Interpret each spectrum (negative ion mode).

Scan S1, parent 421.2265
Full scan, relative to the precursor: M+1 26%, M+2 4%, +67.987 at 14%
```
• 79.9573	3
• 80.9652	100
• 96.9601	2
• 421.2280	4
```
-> Ion C20H37O7S-, likely [M-H]- of C20H38O7S; structure open. Estimated probability 0.99. Observed at 647 s. CE 60.
Peaks:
- 421.2280 C20H37O7S- (precursor)
- 80.9652 HO3S-
Candidates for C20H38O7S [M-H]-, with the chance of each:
- Docusate, CCCCC(CC)COC(=O)CC(C(=O)OCC(CC)CCCC)S(=O)(=O)O, p=30%
- 1,4-dioctoxy-1,4-dioxobutane-2-sulfonic acid, CCCCCCCCOC(=O)CC(C(=O)OCCCCCCCC)S(=O)(=O)O, p=13%
- CC(COC(=O)CC(C(=O)OCC(C)CC(C)(C)C)S(=O)(=O)O)CC(C)(C)C, p=9%
- CCCC(C)C(CC)OC(=O)CC(C(=O)OC(CC)C(C)CCC)S(=O)(=O)O, p=8%
- 1,4-bis(3,4-dimethylhexoxy)-1,4-dioxobutane-2-sulfonic acid, CCC(C)C(C)CCOC(=O)CC(C(=O)OCCC(C)C(C)CC)S(=O)(=O)O, p=4%
- not listed, p=36%

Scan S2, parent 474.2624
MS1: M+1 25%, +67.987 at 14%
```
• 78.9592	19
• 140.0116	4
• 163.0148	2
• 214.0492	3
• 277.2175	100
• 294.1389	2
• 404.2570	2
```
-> [M-H]- of LPE 18:3, C23H42NO7P (rule-based lipid annotation). Observed at 607 s. CE 60.
Peaks:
- 277.2175 C18H29O2-
- 140.0116 C2H7NO4P-
- 78.9592 O3P-

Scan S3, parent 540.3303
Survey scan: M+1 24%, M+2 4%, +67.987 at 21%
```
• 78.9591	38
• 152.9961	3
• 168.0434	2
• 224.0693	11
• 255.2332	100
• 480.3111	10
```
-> Level 3: LPC 16:0 | C24H50NO7P | [M+HCOO]-. Observed at 637 s. CE 60.
Peaks:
- 480.3111 C23H47NO7P-
- 255.2332 C16H31O2-
- 224.0693 C7H15NO5P-
- 78.9591 O3P-

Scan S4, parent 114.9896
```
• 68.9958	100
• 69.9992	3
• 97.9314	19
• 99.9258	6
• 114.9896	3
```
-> Not annotated. Observed at 600 s. CE 60.

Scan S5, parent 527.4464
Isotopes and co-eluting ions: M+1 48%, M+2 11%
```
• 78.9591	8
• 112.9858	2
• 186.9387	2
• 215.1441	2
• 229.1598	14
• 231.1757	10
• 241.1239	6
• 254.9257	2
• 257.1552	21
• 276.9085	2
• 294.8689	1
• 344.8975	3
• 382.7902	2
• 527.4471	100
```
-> Ion C35H59O3-, likely [M-H]- of C35H60O3; structure open. Estimated probability 0.99. Observed at 773 s. CE 60.
Peaks:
- 527.4471 C35H59O3- (precursor)
- 257.1552 C17H21O2-
- 241.1239 C16H17O2-
- 231.1757 C16H23O-
- 229.1598 C16H21O-
- 215.1441 C15H19O-
Candidates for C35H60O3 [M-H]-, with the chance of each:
- CCCCCCCCCCCCCCCCCCOC(=O)C=Cc1cc(C(C)(C)C)c(O)c(C(C)(C)C)c1, p=19%
- CCCCCCCCCCCCCCCCCCOC(=O)C=Cc1cc(C(C)(C)C)cc(C(C)(C)C)c1O, p=10%
- not listed, p=71%

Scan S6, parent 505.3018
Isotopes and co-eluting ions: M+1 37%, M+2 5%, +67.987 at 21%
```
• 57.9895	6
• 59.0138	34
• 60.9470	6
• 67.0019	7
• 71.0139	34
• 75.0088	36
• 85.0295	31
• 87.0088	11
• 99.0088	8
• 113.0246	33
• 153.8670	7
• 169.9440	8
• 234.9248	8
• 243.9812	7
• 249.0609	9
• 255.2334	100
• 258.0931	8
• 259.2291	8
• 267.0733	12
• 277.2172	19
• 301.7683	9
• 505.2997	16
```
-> Ion C25H45O10-, likely [M-H]- of C25H46O10; structure open. Estimated probability 0.95. Observed at 632 s. CE 60.
Peaks:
- 505.2997 C25H45O10- (precursor)
- 277.2172 C18H29O2-
- 267.0733 C9H15O9-
- 255.2334 C16H31O2-
- 249.0609 C9H13O8-
- 113.0246 C5H5O3-
- 99.0088 C4H3O3-
- 87.0088 C3H3O3-
- 85.0295 C4H5O2-
- 75.0088 C2H3O3-
- 71.0139 C3H3O2-
- 59.0138 C2H3O2-
Candidates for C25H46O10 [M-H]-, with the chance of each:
- CCCCCCCCCCCCCCCC(=O)OCC(O)COC1OC(C(=O)O)C(O)C(O)C1O (in silico), p=9%
- CCCCCCCCCCCCCCCC(=O)OCC(CO)OC1OC(C(=O)O)C(O)C(O)C1O (in silico), p=5%
- not listed, p=86%

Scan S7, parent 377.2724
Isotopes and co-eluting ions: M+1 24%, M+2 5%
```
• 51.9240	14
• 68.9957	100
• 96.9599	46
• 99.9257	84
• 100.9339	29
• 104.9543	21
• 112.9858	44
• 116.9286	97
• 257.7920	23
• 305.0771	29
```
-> No annotation. Observed at 642 s. CE 60.

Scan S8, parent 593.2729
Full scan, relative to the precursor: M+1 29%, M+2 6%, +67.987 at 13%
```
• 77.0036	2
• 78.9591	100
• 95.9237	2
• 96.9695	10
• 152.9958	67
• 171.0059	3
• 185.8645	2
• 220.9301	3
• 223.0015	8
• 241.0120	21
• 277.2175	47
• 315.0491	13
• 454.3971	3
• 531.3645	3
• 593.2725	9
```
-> [M-H]- of LPI 18:3, C27H47O12P (rule-based lipid annotation). The chain is known only by its carbons and double bonds. Observed at 628 s. CE 60.
Peaks:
- 593.2725 C27H46O12P- (precursor)
- 315.0491 C9H16O10P-
- 277.2175 C18H29O2-
- 241.0120 C6H10O8P-
- 223.0015 C6H8O7P-
- 152.9958 C3H6O5P-
- 96.9695 H2O4P-
- 78.9591 O3P-

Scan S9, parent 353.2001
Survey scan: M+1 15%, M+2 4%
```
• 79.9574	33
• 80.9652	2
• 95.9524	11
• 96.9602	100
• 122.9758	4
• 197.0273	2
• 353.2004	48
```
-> Ion C16H33O6S-, likely [M-H]- of C16H34O6S; structure open. Estimated probability 0.89. Observed at 641 s. CE 60.
Peaks:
- 353.2004 C16H33O6S- (precursor)
- 96.9602 HO4S-
Candidates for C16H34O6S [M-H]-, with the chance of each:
- 2-(2-dodecoxyethoxy)ethyl hydrogen sulfate, CCCCCCCCCCCCOCCOCCOS(=O)(=O)O, p=55%
- not listed, p=45%

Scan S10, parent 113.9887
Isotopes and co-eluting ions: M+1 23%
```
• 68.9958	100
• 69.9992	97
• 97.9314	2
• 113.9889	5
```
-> Not annotated. Observed at 689 s. CE 60.

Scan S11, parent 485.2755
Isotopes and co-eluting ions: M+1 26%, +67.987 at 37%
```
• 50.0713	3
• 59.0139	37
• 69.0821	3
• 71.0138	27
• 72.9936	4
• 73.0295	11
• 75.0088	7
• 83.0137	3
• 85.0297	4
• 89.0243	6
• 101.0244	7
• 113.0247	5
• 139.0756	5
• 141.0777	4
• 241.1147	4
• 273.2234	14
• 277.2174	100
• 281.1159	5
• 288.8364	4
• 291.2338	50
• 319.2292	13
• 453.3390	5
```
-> Ion C25H41O9-, likely [M+HCOO]- of C24H40O7; structure open. Estimated probability 0.94. Observed at 615 s. CE 60.
Peaks:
- 291.2338 C19H31O2-
- 277.2174 C18H29O2-
- 273.2234 C19H29O-
- 139.0756 C8H11O2-
- 113.0247 C5H5O3-
- 101.0244 C4H5O3-
- 89.0243 C3H5O3-
- 75.0088 C2H3O3-
- 73.0295 C3H5O2-
- 71.0138 C3H3O2-
- 59.0139 C2H3O2-

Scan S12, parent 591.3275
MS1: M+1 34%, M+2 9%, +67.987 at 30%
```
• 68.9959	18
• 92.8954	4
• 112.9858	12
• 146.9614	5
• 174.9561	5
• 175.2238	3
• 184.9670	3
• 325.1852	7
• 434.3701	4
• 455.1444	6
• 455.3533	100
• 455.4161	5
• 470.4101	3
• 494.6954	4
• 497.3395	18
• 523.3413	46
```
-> Unassigned. Observed at 639 s. CE 60.

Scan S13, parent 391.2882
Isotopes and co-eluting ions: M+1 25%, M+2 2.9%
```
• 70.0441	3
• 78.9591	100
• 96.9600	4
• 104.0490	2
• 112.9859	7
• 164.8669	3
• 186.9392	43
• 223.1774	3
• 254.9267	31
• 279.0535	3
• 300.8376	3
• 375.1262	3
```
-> Not annotated. Observed at 667 s. CE 60.

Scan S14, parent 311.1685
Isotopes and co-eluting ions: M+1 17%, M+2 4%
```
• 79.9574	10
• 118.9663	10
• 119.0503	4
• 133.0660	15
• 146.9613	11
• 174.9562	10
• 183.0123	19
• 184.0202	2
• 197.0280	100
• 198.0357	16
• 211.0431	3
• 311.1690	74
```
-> Composition C17H27O3S-; not identified further. Estimated probability 1.00. Observed at 616 s. CE 60.
Peaks:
- 311.1690 C17H27O3S- (precursor)
- 198.0357 C9H10O3S-•
- 197.0280 C9H9O3S-
- 183.0123 C8H7O3S-
- 133.0660 C9H9O-

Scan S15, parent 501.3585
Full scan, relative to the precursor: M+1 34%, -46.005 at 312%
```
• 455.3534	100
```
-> Composition C31H49O5-; not identified further. Estimated probability 1.00. Observed at 639 s. CE 60.
Peaks:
- 455.3534 C30H47O3-

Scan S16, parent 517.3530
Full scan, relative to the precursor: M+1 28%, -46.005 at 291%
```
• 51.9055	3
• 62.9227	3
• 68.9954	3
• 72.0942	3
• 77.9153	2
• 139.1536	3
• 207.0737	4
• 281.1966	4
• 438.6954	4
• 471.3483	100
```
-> Composition C31H49O6-; not identified further. Estimated probability 0.99. Observed at 609 s. CE 60.
Peaks:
- 471.3483 C30H47O4-

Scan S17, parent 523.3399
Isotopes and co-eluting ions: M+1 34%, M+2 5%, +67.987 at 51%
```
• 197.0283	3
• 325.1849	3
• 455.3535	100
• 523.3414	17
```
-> Composition C31H48NaO5-; not identified further. This ion alone may not settle the call. Estimated probability 0.91. Observed at 638 s. CE 60.
Peaks:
- 523.3414 C31H48NaO5- (precursor)
- 455.3535 C30H47O3-

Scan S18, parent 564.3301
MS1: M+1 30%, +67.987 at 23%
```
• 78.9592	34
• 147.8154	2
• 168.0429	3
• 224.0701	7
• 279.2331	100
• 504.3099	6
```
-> [M+HCOO]- of LPC 18:2, C26H50NO7P (rule-based lipid annotation). Observed at 627 s. CE 60.
Peaks:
- 504.3099 C25H47NO7P-
- 279.2331 C18H31O2-
- 224.0701 C7H15NO5P-
- 78.9592 O3P-

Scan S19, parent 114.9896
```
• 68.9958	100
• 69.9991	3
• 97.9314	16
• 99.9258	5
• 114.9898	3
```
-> Not annotated. Observed at 614 s. CE 60.

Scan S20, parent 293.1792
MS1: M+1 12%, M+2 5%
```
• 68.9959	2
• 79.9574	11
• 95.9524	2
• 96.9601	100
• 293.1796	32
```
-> Ion C14H29O4S-, likely [M-H]- of C14H30O4S; structure open. Class: Organic sulfuric acids and derivatives. Estimated probability 0.98. Observed at 667 s. CE 60.
Peaks:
- 293.1796 C14H29O4S- (precursor)
- 96.9601 HO4S-
Candidates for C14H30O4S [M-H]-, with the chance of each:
- Myristyl sulfate, CCCCCCCCCCCCCCOS(=O)(=O)O, p=30%
- sodium-tetradecyl-sulfate, CCCCC(CC)CCC(CC(C)C)OS(=O)(=O)O, p=14%
- not listed, p=56%

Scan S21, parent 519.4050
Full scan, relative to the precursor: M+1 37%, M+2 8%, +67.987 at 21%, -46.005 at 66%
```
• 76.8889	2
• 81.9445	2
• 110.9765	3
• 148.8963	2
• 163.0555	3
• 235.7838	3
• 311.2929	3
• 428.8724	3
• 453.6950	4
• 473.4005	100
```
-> Composition C32H55O5-; not identified further. Estimated probability 0.97. Observed at 729 s. CE 60.
Peaks:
- 473.4005 C31H53O3-

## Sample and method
Organism or sample type: Quercus ilex
Mass spectrometer: Thermo Q Exactive Orbitrap
Preparation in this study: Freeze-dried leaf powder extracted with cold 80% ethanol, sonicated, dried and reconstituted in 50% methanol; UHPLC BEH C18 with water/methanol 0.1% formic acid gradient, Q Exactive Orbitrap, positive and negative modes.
Run details: treatment: control (watered, not inoculated); time: day 12; material: leaf; method: negative mode; chromatography: Reversed phase; ACQUITY UPLC BEH C18 (100 x 2.1mm,1.7um)
Title: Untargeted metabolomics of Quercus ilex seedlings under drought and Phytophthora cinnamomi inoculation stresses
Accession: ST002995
